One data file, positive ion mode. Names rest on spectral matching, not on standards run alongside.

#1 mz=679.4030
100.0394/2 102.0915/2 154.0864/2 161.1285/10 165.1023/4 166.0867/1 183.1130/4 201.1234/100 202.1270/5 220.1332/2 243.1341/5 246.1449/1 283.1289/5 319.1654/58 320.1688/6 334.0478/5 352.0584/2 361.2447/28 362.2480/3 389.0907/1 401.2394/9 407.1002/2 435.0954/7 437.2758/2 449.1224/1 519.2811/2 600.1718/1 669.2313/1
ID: C33H55N6O9+; most likely C33H54N6O9 as [M+H]+. No structure assigned. Likely class: Benzene and substituted derivatives. Confidence 0.95. It comes off at 4.0 min.
Peak formulas, by exact mass: 161.1285 C7H17N2O2+; 183.1130 C9H15N2O2+; 201.1234 C9H17N2O3+; 361.2447 C16H33N4O5+; 401.2394 C18H33N4O6+
Structure candidates for C33H54N6O9 [M+H]+, most likely first: CC(=O)N(O)CCCCCNC(=O)CCC(=O)N(O)CCCCCNC(=O)CCC(=O)N(O)CCCCCNC(=O)Cc1ccccc1 0.23; CC(=O)NCCCCCN(O)C(=O)CCC(=O)NCCCCCN(O)C(=O)CCC(=O)NCCCCCN(O)C(=O)Cc1ccccc1 (in silico) 0.03; something else 0.74

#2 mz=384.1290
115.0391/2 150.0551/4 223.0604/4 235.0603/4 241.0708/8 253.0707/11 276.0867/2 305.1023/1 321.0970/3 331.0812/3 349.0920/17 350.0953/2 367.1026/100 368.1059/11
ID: C17H22NO9+; most likely C17H18O9 as [M+NH4]+. No structure assigned. Confidence 0.96. It comes off at 3.3 min.
Peak formulas, by exact mass: 150.0551 C8H8NO2+; 235.0603 C12H11O5+; 241.0708 C11H13O6+; 253.0707 C12H13O6+; 349.0920 C17H17O8+; 367.1026 C17H19O9+

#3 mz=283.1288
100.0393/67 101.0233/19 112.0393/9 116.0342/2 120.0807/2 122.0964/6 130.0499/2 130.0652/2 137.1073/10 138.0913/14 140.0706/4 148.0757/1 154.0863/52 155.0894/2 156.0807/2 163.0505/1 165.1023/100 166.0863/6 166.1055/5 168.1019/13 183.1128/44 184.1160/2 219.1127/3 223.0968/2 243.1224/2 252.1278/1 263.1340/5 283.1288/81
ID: Ion formula C13H19N2O5+; adduct and structure open. Confidence 0.97. It comes off at 3.6 min.
Peak formulas, by exact mass: 100.0393 C4H6NO2+; 101.0233 C4H5O3+; 112.0393 C5H6NO2+; 122.0964 C8H12N+; 137.1073 C8H13N2+; 138.0913 C8H12NO+; 140.0706 C7H10NO2+; 154.0863 C8H12NO2+; 165.1023 C9H13N2O+; 166.0863 C9H12NO2+; 168.1019 C9H14NO2+; 183.1128 C9H15N2O2+; 283.1288 precursor

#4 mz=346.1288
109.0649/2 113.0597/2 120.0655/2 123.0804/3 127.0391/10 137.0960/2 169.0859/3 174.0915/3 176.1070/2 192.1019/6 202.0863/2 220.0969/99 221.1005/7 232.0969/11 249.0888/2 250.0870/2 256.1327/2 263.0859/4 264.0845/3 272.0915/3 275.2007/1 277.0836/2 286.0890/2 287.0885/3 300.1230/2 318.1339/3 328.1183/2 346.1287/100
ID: C18H20NO6+; most likely C18H19NO6 as [M+H]+. No structure assigned. Confidence 0.92. It comes off at 4.5 min.
Peak formulas, by exact mass: 127.0391 C6H7O3+; 192.1019 C11H14NO2+; 220.0969 C12H14NO3+; 232.0969 C13H14NO3+; 346.1287 precursor

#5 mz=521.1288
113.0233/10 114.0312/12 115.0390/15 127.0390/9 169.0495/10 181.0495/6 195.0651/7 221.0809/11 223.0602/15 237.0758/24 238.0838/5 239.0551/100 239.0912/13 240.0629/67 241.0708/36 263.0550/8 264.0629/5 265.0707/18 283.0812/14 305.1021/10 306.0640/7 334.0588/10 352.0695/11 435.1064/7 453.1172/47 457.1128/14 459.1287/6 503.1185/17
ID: Tentative composition C24H25O13+. Confidence 0.79. It comes off at 3.9 min.
Peak formulas, by exact mass: 113.0233 C5H5O3+; 115.0390 C5H7O3+; 127.0390 C6H7O3+; 169.0495 C8H9O4+; 181.0495 C9H9O4+; 195.0651 C10H11O4+; 221.0809 C12H13O4+; 223.0602 C11H11O5+; 237.0758 C12H13O5+; 239.0551 C11H11O6+; 239.0912 C12H15O5+; 240.0629 C11H12O6+•; 241.0708 C11H13O6+; 263.0550 C13H11O6+; 265.0707 C13H13O6+; 283.0812 C13H15O7+; 305.1021 C16H17O6+; 457.1128 C23H21O10+; 459.1287 C23H23O10+; 503.1185 C24H23O12+

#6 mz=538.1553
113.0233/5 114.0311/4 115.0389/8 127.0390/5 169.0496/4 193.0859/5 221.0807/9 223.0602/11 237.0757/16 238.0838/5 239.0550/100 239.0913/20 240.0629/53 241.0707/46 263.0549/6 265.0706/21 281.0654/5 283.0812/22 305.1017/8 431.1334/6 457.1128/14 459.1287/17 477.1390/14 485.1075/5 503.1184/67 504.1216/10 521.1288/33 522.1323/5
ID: C24H28NO13+; most likely C24H24O13 as [M+NH4]+. No structure assigned. Confidence 0.85. It comes off at 3.7 min.
Peak formulas, by exact mass: 113.0233 C5H5O3+; 115.0389 C5H7O3+; 127.0390 C6H7O3+; 169.0496 C8H9O4+; 193.0859 C11H13O3+; 221.0807 C12H13O4+; 223.0602 C11H11O5+; 237.0757 C12H13O5+; 239.0550 C11H11O6+; 239.0913 C12H15O5+; 240.0629 C11H12O6+•; 241.0707 C11H13O6+; 263.0549 C13H11O6+; 265.0706 C13H13O6+; 281.0654 C13H13O7+; 283.0812 C13H15O7+; 305.1017 C16H17O6+; 431.1334 C22H23O9+; 457.1128 C23H21O10+; 459.1287 C23H23O10+; 477.1390 C23H25O11+; 485.1075 C24H21O11+; 503.1184 C24H23O12+; 521.1288 C24H25O13+

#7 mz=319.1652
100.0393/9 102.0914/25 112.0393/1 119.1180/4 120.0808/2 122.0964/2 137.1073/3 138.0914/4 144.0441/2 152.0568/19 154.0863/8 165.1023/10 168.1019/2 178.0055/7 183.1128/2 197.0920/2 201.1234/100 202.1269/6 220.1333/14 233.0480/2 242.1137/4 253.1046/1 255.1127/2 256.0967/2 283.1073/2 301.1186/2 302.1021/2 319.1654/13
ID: C17H23N2O4+; most likely C17H22N2O4 as [M+H]+. No structure assigned. Likely class: Benzene and substituted derivatives. Confidence 0.94. It comes off at 3.4 min.
Peak formulas, by exact mass: 100.0393 C4H6NO2+; 102.0914 C5H12NO+; 154.0863 C8H12NO2+; 165.1023 C9H13N2O+; 201.1234 C9H17N2O3+; 220.1333 C13H18NO2+; 319.1654 precursor
Structure candidates for C17H22N2O4 [M+H]+, most likely first: Terragine B, O=C(Cc1ccccc1)N(O)CCCCCN1C(=O)CCC1=O 0.31; something else 0.69

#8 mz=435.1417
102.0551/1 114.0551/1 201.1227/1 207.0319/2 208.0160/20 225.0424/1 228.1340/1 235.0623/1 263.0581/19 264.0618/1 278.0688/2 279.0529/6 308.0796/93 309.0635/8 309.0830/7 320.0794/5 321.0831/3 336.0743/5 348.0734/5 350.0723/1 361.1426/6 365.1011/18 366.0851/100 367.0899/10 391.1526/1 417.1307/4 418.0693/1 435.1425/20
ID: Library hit: c12cc(Cl)cc(O)c1c(C1=NC(C)(C(=O)NC(C(=O)O)C3CCCN3)CO1)cn2C; C20H23ClN4O5; [M+H]+. (Organic acids and derivatives / Carboxylic acids and derivatives). It comes off at 4.2 min.
Peak formulas, by exact mass: 102.0551 C4H8NO2+; 114.0551 C5H8NO2+; 207.0319 C10H8ClN2O+; 208.0160 C10H7ClNO2+; 225.0424 C10H10ClN2O2+; 228.1340 C10H18N3O3+; 263.0581 C13H12ClN2O2+; 278.0688 C13H13ClN3O2+; 279.0529 C13H12ClN2O3+; 308.0796 C14H15ClN3O3+; 309.0635 C14H14ClN2O4+; 320.0794 C15H15ClN3O3+; 336.0743 C15H15ClN3O4+; 348.0734 C16H15ClN3O4+; 361.1426 C18H22ClN4O2+; 366.0851 C16H17ClN3O5+; 391.1526 C19H24ClN4O3+; 417.1307 C20H22ClN4O4+; 435.1425 precursor

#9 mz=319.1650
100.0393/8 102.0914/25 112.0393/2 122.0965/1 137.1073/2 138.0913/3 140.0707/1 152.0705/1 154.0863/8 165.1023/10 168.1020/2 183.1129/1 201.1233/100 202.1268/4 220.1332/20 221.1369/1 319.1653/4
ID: C17H23N2O4+; most likely C17H22N2O4 as [M+H]+. No structure assigned. Likely class: Benzene and substituted derivatives. Confidence 0.96. It comes off at 3.7 min.
Peak formulas, by exact mass: 100.0393 C4H6NO2+; 102.0914 C5H12NO+; 154.0863 C8H12NO2+; 165.1023 C9H13N2O+; 201.1233 C9H17N2O3+; 220.1332 C13H18NO2+; 319.1653 precursor
Structure candidates for C17H22N2O4 [M+H]+, most likely first: Terragine B, O=C(Cc1ccccc1)N(O)CCCCCN1C(=O)CCC1=O 0.31; something else 0.69

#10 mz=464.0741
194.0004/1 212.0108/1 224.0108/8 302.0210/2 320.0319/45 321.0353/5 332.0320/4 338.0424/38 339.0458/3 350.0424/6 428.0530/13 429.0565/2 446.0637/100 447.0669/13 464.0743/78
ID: Level 4: C20H11FN7O6+. It comes off at 4.4 min.

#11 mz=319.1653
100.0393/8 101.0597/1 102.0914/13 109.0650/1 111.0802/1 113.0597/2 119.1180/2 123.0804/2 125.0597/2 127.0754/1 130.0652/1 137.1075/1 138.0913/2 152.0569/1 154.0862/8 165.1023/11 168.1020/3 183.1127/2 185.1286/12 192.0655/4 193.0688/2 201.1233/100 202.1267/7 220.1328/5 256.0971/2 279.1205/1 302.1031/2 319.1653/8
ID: C17H23N2O4+; most likely C17H22N2O4 as [M+H]+. No structure assigned. Likely class: Benzene and substituted derivatives. Confidence 0.94. It comes off at 3.6 min.
Peak formulas, by exact mass: 100.0393 C4H6NO2+; 102.0914 C5H12NO+; 154.0862 C8H12NO2+; 165.1023 C9H13N2O+; 185.1286 C9H17N2O2+; 201.1233 C9H17N2O3+; 220.1328 C13H18NO2+; 319.1653 precursor
Structure candidates for C17H22N2O4 [M+H]+, most likely first: Terragine B, O=C(Cc1ccccc1)N(O)CCCCCN1C(=O)CCC1=O 0.31; something else 0.69

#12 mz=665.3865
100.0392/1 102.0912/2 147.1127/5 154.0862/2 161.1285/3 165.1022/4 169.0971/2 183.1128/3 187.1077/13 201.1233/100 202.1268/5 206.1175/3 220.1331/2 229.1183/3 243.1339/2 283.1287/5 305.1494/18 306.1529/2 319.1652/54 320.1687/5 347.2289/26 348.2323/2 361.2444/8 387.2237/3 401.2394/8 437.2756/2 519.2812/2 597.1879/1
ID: C32H53N6O9+; most likely C32H52N6O9 as [M+H]+. No structure assigned. Confidence 0.95. It comes off at 3.7 min.
Peak formulas, by exact mass: 147.1127 C6H15N2O2+; 187.1077 C8H15N2O3+; 201.1233 C9H17N2O3+; 283.1287 C13H19N2O5+; 347.2289 C15H31N4O5+; 361.2444 C16H33N4O5+; 401.2394 C18H33N4O6+

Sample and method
Source: Streptomyces sp.
Acquired on: Q Exactive
Sample: time: 14 days; material: culture extract; medium: ISP-2 agar; method: C18 reversed phase, positive mode DDA, Q Exactive; extract: methanol
Data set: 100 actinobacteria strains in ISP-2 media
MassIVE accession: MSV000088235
